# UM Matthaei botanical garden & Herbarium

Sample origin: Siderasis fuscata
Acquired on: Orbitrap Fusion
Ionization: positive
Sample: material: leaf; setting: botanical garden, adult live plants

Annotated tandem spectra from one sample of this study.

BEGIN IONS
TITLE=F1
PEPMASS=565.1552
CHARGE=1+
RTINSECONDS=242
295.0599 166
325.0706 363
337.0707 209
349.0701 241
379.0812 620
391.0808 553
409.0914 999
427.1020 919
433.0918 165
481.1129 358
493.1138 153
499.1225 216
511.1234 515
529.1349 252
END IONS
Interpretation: Putatively Isoschaftoside (C26H28O14, [M+H]+): O=c1cc(-c2ccc(O)cc2)oc2c(C3OC(CO)C(O)C(O)C3O)c(O)c(C3OCC(O)C(O)C3O)c(O)c12 Could also be Schaftoside (O=c1cc(-c2ccc(O)cc2)oc2c(C3OCC(O)C(O)C3O)c(O)c(C3OC(CO)C(O)C(O)C3O)c(O)c12). Compound class: Phenylpropanoids and polyketides / Flavonoids.
Fragment ions: 295.0599 C17H11O5+; 325.0706 C18H13O6+; 337.0707 C19H13O6+; 427.1020 C22H19O9+; 433.0918 C24H17O8+; 481.1129 C25H21O10+; 493.1138 C26H21O10+; 499.1225 C25H23O11+; 511.1234 C26H23O11+; 529.1349 C26H25O12+

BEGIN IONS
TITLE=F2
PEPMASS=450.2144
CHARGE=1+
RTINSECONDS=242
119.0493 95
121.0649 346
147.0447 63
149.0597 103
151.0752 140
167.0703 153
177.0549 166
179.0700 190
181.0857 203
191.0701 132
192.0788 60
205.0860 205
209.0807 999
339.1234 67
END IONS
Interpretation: Ion formula C23H32NO8+; adduct and structure open.
Fragment ions: 119.0493 C8H7O+; 121.0649 C8H9O+; 147.0447 C9H7O2+; 149.0597 C9H9O2+; 151.0752 C9H11O2+; 167.0703 C9H11O3+; 177.0549 C10H9O3+; 179.0700 C10H11O3+; 181.0857 C10H13O3+; 191.0701 C11H11O3+; 205.0860 C12H13O3+; 209.0807 C11H13O4+; 339.1234 C20H19O5+

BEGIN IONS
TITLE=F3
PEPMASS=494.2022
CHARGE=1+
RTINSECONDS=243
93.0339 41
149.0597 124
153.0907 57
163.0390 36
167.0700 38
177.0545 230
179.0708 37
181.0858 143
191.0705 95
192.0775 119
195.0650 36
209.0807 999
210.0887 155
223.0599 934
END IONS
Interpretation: Likely formula C24H28O10 ([M+NH4]+, ion C24H32NO10+).
Ranked candidates for C24H28O10 [M+NH4]+: 8% COc1cc(C(=O)C(COC(C)=O)Oc2c(OC)cc(C)cc2OC)cc(OC)c1OC(C)=O; 4% COc1cc(C(OC(C)=O)C(C)Oc2c(OC)cc(C=CC(=O)O)cc2OC)cc(OC)c1O (in silico); 88% other
Fragment ions: 93.0339 C6H5O+; 149.0597 C9H9O2+; 153.0907 C9H13O2+; 177.0545 C10H9O3+; 181.0858 C10H13O3+; 191.0705 C11H11O3+; 192.0775 C11H12O3+•; 209.0807 C11H13O4+; 210.0887 C11H14O4+•; 223.0599 C11H11O5+

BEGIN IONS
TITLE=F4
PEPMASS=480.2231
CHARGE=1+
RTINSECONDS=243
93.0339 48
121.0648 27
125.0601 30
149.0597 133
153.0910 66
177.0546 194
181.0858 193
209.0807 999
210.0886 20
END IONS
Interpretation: Likely formula C24H30O9 ([M+NH4]+, ion C24H34NO9+).
Fragment ions: 93.0339 C6H5O+; 149.0597 C9H9O2+; 153.0910 C9H13O2+; 177.0546 C10H9O3+; 181.0858 C10H13O3+; 209.0807 C11H13O4+

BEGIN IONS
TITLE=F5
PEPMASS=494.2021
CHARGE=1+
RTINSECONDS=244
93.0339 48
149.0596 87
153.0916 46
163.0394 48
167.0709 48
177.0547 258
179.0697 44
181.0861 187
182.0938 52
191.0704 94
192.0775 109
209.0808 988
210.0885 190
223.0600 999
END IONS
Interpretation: Likely formula C24H28O10 ([M+NH4]+, ion C24H32NO10+).
Ranked candidates for C24H28O10 [M+NH4]+: 8% COc1cc(C(=O)C(COC(C)=O)Oc2c(OC)cc(C)cc2OC)cc(OC)c1OC(C)=O; 4% COc1cc(C(OC(C)=O)C(C)Oc2c(OC)cc(C=CC(=O)O)cc2OC)cc(OC)c1O (in silico); 88% other
Fragment ions: 93.0339 C6H5O+; 149.0596 C9H9O2+; 153.0916 C9H13O2+; 163.0394 C9H7O3+; 167.0709 C9H11O3+; 177.0547 C10H9O3+; 179.0697 C10H11O3+; 181.0861 C10H13O3+; 191.0704 C11H11O3+; 192.0775 C11H12O3+•; 209.0808 C11H13O4+; 210.0885 C11H14O4+•; 223.0600 C11H11O5+

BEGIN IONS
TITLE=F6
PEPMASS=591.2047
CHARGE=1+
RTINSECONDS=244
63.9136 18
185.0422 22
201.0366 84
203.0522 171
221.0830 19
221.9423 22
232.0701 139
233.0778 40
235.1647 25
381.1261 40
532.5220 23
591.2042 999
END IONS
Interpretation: Likely formula C27H36O13 ([M+Na]+, ion C27H36NaO13+).
Ranked candidates for C27H36O13 [M+Na]+: 46% Guaiacylglycerol beta-sinapyl ether 7-O-glucoside, COc1cc(C(OC2OC(CO)C(O)C(O)C2O)C(CO)Oc2c(OC)cc(C=CCO)cc2OC)ccc1O; 13% COc1cc(C=CCO)ccc1OC(CO)C(OC1OC(CO)C(O)C(O)C1O)c1cc(OC)c(O)c(OC)c1; 6% Citrusin B, COc1cc(C(O)C(CO)Oc2c(OC)cc(C=CCO)cc2OC)ccc1OC1OC(CO)C(O)C(O)C1O; 35% other
Fragment ions: 185.0422 C6H10NaO5+; 201.0366 C6H10NaO6+; 203.0522 C6H12NaO6+; 232.0701 C11H13NaO4+•; 233.0778 C11H14NaO4+; 591.2042 precursor

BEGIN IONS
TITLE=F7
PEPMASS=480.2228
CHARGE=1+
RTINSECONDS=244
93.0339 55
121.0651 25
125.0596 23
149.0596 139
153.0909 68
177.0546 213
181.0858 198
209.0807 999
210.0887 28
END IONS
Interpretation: Likely formula C24H30O9 ([M+NH4]+, ion C24H34NO9+).
Fragment ions: 93.0339 C6H5O+; 149.0596 C9H9O2+; 153.0909 C9H13O2+; 177.0546 C10H9O3+; 181.0858 C10H13O3+; 209.0807 C11H13O4+

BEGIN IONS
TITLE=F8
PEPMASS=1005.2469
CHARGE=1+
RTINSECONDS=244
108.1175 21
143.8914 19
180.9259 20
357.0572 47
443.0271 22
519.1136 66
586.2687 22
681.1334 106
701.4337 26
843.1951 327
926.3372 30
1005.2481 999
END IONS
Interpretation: Unassigned.

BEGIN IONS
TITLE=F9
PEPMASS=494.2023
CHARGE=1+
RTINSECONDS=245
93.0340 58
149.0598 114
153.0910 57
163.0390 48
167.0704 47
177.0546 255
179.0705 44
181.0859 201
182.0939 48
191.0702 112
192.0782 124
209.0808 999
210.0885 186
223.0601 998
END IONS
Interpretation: Likely formula C24H28O10 ([M+NH4]+, ion C24H32NO10+).
Ranked candidates for C24H28O10 [M+NH4]+: 8% COc1cc(C(=O)C(COC(C)=O)Oc2c(OC)cc(C)cc2OC)cc(OC)c1OC(C)=O; 4% COc1cc(C(OC(C)=O)C(C)Oc2c(OC)cc(C=CC(=O)O)cc2OC)cc(OC)c1O (in silico); 88% other
Fragment ions: 93.0340 C6H5O+; 149.0598 C9H9O2+; 153.0910 C9H13O2+; 163.0390 C9H7O3+; 167.0704 C9H11O3+; 177.0546 C10H9O3+; 179.0705 C10H11O3+; 181.0859 C10H13O3+; 191.0702 C11H11O3+; 192.0782 C11H12O3+•; 209.0808 C11H13O4+; 210.0885 C11H14O4+•; 223.0601 C11H11O5+

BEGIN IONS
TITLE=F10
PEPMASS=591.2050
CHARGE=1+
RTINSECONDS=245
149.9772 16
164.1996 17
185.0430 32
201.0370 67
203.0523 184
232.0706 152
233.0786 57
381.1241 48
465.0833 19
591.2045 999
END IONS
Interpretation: Likely formula C27H36O13 ([M+Na]+, ion C27H36NaO13+).
Ranked candidates for C27H36O13 [M+Na]+: 46% Guaiacylglycerol beta-sinapyl ether 7-O-glucoside, COc1cc(C(OC2OC(CO)C(O)C(O)C2O)C(CO)Oc2c(OC)cc(C=CCO)cc2OC)ccc1O; 13% COc1cc(C=CCO)ccc1OC(CO)C(OC1OC(CO)C(O)C(O)C1O)c1cc(OC)c(O)c(OC)c1; 6% Citrusin B, COc1cc(C(O)C(CO)Oc2c(OC)cc(C=CCO)cc2OC)ccc1OC1OC(CO)C(O)C(O)C1O; 35% other
Fragment ions: 185.0430 C6H10NaO5+; 201.0370 C6H10NaO6+; 203.0523 C6H12NaO6+; 232.0706 C11H13NaO4+•; 233.0786 C11H14NaO4+; 591.2045 precursor

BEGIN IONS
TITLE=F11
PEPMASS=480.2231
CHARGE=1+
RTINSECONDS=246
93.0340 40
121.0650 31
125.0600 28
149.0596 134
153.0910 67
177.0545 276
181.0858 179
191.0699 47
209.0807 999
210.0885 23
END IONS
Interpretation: Likely formula C24H30O9 ([M+NH4]+, ion C24H34NO9+).
Fragment ions: 93.0340 C6H5O+; 149.0596 C9H9O2+; 153.0910 C9H13O2+; 177.0545 C10H9O3+; 181.0858 C10H13O3+; 191.0699 C11H11O3+; 209.0807 C11H13O4+

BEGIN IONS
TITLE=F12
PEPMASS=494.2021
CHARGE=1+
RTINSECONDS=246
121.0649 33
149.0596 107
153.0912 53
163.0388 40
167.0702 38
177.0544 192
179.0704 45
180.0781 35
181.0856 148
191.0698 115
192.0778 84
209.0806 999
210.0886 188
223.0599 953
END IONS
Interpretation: Likely formula C24H28O10 ([M+NH4]+, ion C24H32NO10+).
Ranked candidates for C24H28O10 [M+NH4]+: 8% COc1cc(C(=O)C(COC(C)=O)Oc2c(OC)cc(C)cc2OC)cc(OC)c1OC(C)=O; 4% COc1cc(C(OC(C)=O)C(C)Oc2c(OC)cc(C=CC(=O)O)cc2OC)cc(OC)c1O (in silico); 88% other
Fragment ions: 149.0596 C9H9O2+; 153.0912 C9H13O2+; 177.0544 C10H9O3+; 179.0704 C10H11O3+; 181.0856 C10H13O3+; 191.0698 C11H11O3+; 209.0806 C11H13O4+; 210.0886 C11H14O4+•; 223.0599 C11H11O5+

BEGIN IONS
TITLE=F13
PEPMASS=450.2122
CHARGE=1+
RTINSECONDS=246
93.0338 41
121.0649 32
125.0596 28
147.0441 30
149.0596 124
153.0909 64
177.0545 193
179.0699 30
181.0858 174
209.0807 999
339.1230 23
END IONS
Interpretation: Likely formula C23H28O8 ([M+NH4]+, ion C23H32NO8+).
Fragment ions: 93.0338 C6H5O+; 149.0596 C9H9O2+; 153.0909 C9H13O2+; 177.0545 C10H9O3+; 181.0858 C10H13O3+; 209.0807 C11H13O4+

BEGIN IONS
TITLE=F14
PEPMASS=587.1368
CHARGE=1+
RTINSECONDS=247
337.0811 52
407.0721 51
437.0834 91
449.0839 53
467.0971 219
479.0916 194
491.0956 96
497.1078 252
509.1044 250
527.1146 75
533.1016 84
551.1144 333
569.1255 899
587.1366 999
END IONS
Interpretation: Level 3: C26H28O14 | [M+Na]+ | Schaftoside or isomer | O=c1cc(-c2ccc(O)cc2)oc2c(C3OCC(O)C(O)C3O)c(O)c(C3OC(CO)C(O)C(O)C3O)c(O)c12 The isomer Isoschaftoside (O=c1cc(-c2ccc(O)cc2)oc2c(C3OC(CO)C(O)C(O)C3O)c(O)c(C3OCC(O)C(O)C3O)c(O)c12) fits about as well. (Flavonoids).
Fragment ions: 407.0721 C20H16NaO8+; 437.0834 C21H18NaO9+; 449.0839 C22H18NaO9+; 509.1044 C24H22NaO11+; 527.1146 C24H24NaO12+; 569.1255 C26H26NaO13+; 587.1366 precursor

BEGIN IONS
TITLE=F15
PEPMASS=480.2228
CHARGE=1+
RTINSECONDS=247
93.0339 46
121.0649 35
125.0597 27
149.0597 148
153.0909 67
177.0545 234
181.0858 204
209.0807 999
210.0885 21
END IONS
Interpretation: Likely formula C24H30O9 ([M+NH4]+, ion C24H34NO9+).
Fragment ions: 93.0339 C6H5O+; 149.0597 C9H9O2+; 153.0909 C9H13O2+; 177.0545 C10H9O3+; 181.0858 C10H13O3+; 209.0807 C11H13O4+

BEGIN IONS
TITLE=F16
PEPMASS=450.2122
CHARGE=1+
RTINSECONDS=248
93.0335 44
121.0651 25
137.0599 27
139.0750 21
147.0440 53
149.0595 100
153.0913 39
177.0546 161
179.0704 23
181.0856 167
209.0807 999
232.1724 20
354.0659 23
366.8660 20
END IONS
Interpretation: Likely formula C23H28O8 ([M+NH4]+, ion C23H32NO8+).
Fragment ions: 93.0335 C6H5O+; 147.0440 C9H7O2+; 149.0595 C9H9O2+; 177.0546 C10H9O3+; 181.0856 C10H13O3+; 209.0807 C11H13O4+

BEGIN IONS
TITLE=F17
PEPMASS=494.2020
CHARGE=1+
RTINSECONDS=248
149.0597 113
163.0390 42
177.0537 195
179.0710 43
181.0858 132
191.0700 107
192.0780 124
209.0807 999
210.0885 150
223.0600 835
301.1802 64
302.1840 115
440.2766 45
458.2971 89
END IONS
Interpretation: Likely formula C24H28O10 ([M+NH4]+, ion C24H32NO10+).
Ranked candidates for C24H28O10 [M+NH4]+: 8% COc1cc(C(=O)C(COC(C)=O)Oc2c(OC)cc(C)cc2OC)cc(OC)c1OC(C)=O; 4% COc1cc(C(OC(C)=O)C(C)Oc2c(OC)cc(C=CC(=O)O)cc2OC)cc(OC)c1O (in silico); 88% other
Fragment ions: 149.0597 C9H9O2+; 163.0390 C9H7O3+; 179.0710 C10H11O3+; 181.0858 C10H13O3+; 191.0700 C11H11O3+; 192.0780 C11H12O3+•; 209.0807 C11H13O4+; 210.0885 C11H14O4+•; 223.0600 C11H11O5+; 301.1802 C19H25O3+

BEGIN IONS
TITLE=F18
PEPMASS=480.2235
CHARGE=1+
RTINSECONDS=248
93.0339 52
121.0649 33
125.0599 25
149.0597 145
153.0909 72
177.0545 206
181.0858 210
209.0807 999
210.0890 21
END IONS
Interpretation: Likely formula C24H30O9 ([M+NH4]+, ion C24H34NO9+).
Fragment ions: 93.0339 C6H5O+; 149.0597 C9H9O2+; 153.0909 C9H13O2+; 177.0545 C10H9O3+; 181.0858 C10H13O3+; 209.0807 C11H13O4+

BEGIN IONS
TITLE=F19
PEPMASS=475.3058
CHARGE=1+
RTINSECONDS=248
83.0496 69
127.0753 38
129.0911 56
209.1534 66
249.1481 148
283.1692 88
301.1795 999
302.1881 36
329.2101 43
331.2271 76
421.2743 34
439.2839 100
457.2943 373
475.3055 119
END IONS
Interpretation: Ion formula C28H43O6+; adduct and structure open. Class: Steroids and steroid derivatives.
Fragment ions: 83.0496 C5H7O+; 129.0911 C7H13O2+; 209.1534 C13H21O2+; 249.1481 C15H21O3+; 283.1692 C19H23O2+; 301.1795 C19H25O3+; 329.2101 C21H29O3+; 331.2271 C21H31O3+; 439.2839 C28H39O4+; 457.2943 C28H41O5+; 475.3055 precursor

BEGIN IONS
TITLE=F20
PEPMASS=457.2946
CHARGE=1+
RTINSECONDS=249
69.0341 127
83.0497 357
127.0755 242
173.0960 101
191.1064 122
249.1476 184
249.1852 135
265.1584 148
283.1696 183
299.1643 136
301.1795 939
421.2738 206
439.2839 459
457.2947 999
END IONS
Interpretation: Ion formula C28H41O5+; adduct and structure open. Class: Steroids and steroid derivatives.
Fragment ions: 69.0341 C4H5O+; 83.0497 C5H7O+; 127.0755 C7H11O2+; 173.0960 C12H13O+; 191.1064 C12H15O2+; 249.1476 C15H21O3+; 249.1852 C16H25O2+; 265.1584 C19H21O+; 283.1696 C19H23O2+; 299.1643 C19H23O3+; 301.1795 C19H25O3+; 421.2738 C28H37O3+; 439.2839 C28H39O4+; 457.2947 precursor

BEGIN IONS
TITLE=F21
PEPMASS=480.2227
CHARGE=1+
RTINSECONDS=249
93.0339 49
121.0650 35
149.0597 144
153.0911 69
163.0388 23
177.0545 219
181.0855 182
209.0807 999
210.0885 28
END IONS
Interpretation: Likely formula C24H30O9 ([M+NH4]+, ion C24H34NO9+).
Fragment ions: 93.0339 C6H5O+; 149.0597 C9H9O2+; 153.0911 C9H13O2+; 177.0545 C10H9O3+; 181.0855 C10H13O3+; 209.0807 C11H13O4+

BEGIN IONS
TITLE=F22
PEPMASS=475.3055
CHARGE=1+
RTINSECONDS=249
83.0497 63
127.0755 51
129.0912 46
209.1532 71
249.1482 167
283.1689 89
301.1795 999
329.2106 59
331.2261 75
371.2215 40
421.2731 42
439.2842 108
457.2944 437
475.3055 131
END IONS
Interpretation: Ion formula C28H43O6+; adduct and structure open. Class: Steroids and steroid derivatives.
Fragment ions: 83.0497 C5H7O+; 127.0755 C7H11O2+; 129.0912 C7H13O2+; 209.1532 C13H21O2+; 249.1482 C15H21O3+; 283.1689 C19H23O2+; 301.1795 C19H25O3+; 329.2106 C21H29O3+; 331.2261 C21H31O3+; 371.2215 C23H31O4+; 421.2731 C28H37O3+; 439.2842 C28H39O4+; 457.2944 C28H41O5+; 475.3055 precursor

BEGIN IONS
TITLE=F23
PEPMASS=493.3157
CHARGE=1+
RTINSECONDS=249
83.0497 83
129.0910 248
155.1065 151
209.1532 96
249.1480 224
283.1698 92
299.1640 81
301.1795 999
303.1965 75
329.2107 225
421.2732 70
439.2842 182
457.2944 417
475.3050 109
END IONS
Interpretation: Ion formula C28H45O7+; adduct and structure open. Class: Steroids and steroid derivatives.
Fragment ions: 83.0497 C5H7O+; 129.0910 C7H13O2+; 155.1065 C9H15O2+; 209.1532 C13H21O2+; 249.1480 C15H21O3+; 301.1795 C19H25O3+; 303.1965 C19H27O3+; 329.2107 C21H29O3+; 421.2732 C28H37O3+; 439.2842 C28H39O4+; 457.2944 C28H41O5+; 475.3050 C28H43O6+

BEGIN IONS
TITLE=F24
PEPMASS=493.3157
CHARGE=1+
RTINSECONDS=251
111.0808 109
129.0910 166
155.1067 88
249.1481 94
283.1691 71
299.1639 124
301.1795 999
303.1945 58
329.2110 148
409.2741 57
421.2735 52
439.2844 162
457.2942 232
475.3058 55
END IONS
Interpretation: Ion formula C28H45O7+; adduct and structure open. Class: Steroids and steroid derivatives.
Fragment ions: 111.0808 C7H11O+; 129.0910 C7H13O2+; 155.1067 C9H15O2+; 249.1481 C15H21O3+; 301.1795 C19H25O3+; 303.1945 C19H27O3+; 329.2110 C21H29O3+; 409.2741 C27H37O3+; 421.2735 C28H37O3+; 439.2844 C28H39O4+; 457.2942 C28H41O5+; 475.3058 C28H43O6+

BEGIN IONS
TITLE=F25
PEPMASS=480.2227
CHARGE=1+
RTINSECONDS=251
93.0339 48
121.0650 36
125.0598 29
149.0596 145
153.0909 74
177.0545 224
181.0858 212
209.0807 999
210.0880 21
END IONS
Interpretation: Likely formula C24H30O9 ([M+NH4]+, ion C24H34NO9+).
Fragment ions: 93.0339 C6H5O+; 149.0596 C9H9O2+; 153.0909 C9H13O2+; 177.0545 C10H9O3+; 181.0858 C10H13O3+; 209.0807 C11H13O4+

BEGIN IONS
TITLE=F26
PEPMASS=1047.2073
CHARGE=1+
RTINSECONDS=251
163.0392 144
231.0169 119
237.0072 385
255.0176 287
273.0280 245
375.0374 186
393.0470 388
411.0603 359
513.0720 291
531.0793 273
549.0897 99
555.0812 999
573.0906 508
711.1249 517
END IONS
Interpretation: Unassigned.

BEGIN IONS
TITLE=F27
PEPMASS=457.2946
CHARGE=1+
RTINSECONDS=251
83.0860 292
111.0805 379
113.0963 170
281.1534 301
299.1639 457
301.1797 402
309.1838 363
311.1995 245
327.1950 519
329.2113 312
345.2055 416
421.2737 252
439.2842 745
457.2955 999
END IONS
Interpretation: Ion formula C28H41O5+; adduct and structure open. Class: Steroids and steroid derivatives.
Fragment ions: 83.0860 C6H11+; 111.0805 C7H11O+; 113.0963 C7H13O+; 281.1534 C19H21O2+; 299.1639 C19H23O3+; 301.1797 C19H25O3+; 309.1838 C21H25O2+; 311.1995 C21H27O2+; 327.1950 C21H27O3+; 329.2113 C21H29O3+; 345.2055 C21H29O4+; 421.2737 C28H37O3+; 439.2842 C28H39O4+; 457.2955 precursor

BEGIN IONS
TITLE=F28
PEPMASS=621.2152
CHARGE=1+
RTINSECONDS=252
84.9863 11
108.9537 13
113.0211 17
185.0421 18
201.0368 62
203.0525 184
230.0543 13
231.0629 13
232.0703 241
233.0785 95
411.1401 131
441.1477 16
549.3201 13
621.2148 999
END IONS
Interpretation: Likely formula C28H38O14 ([M+Na]+, ion C28H38NaO14+).
Ranked candidates for C28H38O14 [M+Na]+: 49% COc1cc(C(OC2OC(CO)C(O)C(O)C2O)C(CO)Oc2c(OC)cc(C=CCO)cc2OC)cc(OC)c1O; 10% COc1cc(C(O)C(COC2OC(CO)C(O)C(O)C2O)Oc2c(OC)cc(CC=CO)cc2OC)cc(OC)c1O; 4% COc1cc(C(O)C(COC2C(O)OC(CO)C(O)C2O)Oc2c(OC)cc(C=CCO)cc2OC)cc(OC)c1O; 37% other
Fragment ions: 113.0211 C3H6NaO3+; 185.0421 C6H10NaO5+; 201.0368 C6H10NaO6+; 203.0525 C6H12NaO6+; 231.0629 C11H12NaO4+; 232.0703 C11H13NaO4+•; 233.0785 C11H14NaO4+; 411.1401 C21H24NaO7+; 621.2148 precursor

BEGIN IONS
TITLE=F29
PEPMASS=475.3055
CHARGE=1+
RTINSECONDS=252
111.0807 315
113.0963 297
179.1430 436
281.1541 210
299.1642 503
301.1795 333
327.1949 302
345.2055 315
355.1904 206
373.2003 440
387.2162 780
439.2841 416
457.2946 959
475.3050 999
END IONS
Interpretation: Ion formula C28H43O6+; adduct and structure open. Class: Steroids and steroid derivatives.
Fragment ions: 111.0807 C7H11O+; 113.0963 C7H13O+; 179.1430 C12H19O+; 299.1642 C19H23O3+; 301.1795 C19H25O3+; 327.1949 C21H27O3+; 345.2055 C21H29O4+; 373.2003 C22H29O5+; 387.2162 C23H31O5+; 439.2841 C28H39O4+; 457.2946 C28H41O5+; 475.3050 precursor

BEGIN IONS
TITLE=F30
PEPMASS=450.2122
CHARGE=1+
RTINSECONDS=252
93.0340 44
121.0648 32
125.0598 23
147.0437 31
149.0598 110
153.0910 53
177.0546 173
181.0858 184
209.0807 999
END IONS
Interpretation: Likely formula C23H28O8 ([M+NH4]+, ion C23H32NO8+).
Fragment ions: 93.0340 C6H5O+; 149.0598 C9H9O2+; 153.0910 C9H13O2+; 177.0546 C10H9O3+; 181.0858 C10H13O3+; 209.0807 C11H13O4+

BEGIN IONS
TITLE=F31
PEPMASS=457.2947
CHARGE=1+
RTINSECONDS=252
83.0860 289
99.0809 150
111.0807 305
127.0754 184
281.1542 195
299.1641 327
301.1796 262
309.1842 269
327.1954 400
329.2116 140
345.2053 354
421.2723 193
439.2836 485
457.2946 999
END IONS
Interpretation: Ion formula C28H41O5+; adduct and structure open. Class: Steroids and steroid derivatives.
Fragment ions: 83.0860 C6H11+; 99.0809 C6H11O+; 111.0807 C7H11O+; 127.0754 C7H11O2+; 281.1542 C19H21O2+; 299.1641 C19H23O3+; 301.1796 C19H25O3+; 309.1842 C21H25O2+; 327.1954 C21H27O3+; 329.2116 C21H29O3+; 345.2053 C21H29O4+; 421.2723 C28H37O3+; 439.2836 C28H39O4+; 457.2946 precursor

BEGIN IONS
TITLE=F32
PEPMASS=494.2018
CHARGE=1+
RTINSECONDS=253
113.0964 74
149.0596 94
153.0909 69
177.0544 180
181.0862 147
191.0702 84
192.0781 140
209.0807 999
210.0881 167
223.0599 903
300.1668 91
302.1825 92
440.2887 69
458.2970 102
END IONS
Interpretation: Likely formula C24H28O10 ([M+NH4]+, ion C24H32NO10+).
Ranked candidates for C24H28O10 [M+NH4]+: 8% COc1cc(C(=O)C(COC(C)=O)Oc2c(OC)cc(C)cc2OC)cc(OC)c1OC(C)=O; 4% COc1cc(C(OC(C)=O)C(C)Oc2c(OC)cc(C=CC(=O)O)cc2OC)cc(OC)c1O (in silico); 88% other
Fragment ions: 113.0964 C7H13O+; 149.0596 C9H9O2+; 153.0909 C9H13O2+; 177.0544 C10H9O3+; 181.0862 C10H13O3+; 191.0702 C11H11O3+; 192.0781 C11H12O3+•; 209.0807 C11H13O4+; 210.0881 C11H14O4+•; 223.0599 C11H11O5+

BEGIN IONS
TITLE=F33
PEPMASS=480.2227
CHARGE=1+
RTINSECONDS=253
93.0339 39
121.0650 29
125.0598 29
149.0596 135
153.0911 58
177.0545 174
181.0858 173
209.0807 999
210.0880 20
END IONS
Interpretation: Likely formula C24H30O9 ([M+NH4]+, ion C24H34NO9+).
Fragment ions: 149.0596 C9H9O2+; 153.0911 C9H13O2+; 177.0545 C10H9O3+; 181.0858 C10H13O3+; 209.0807 C11H13O4+
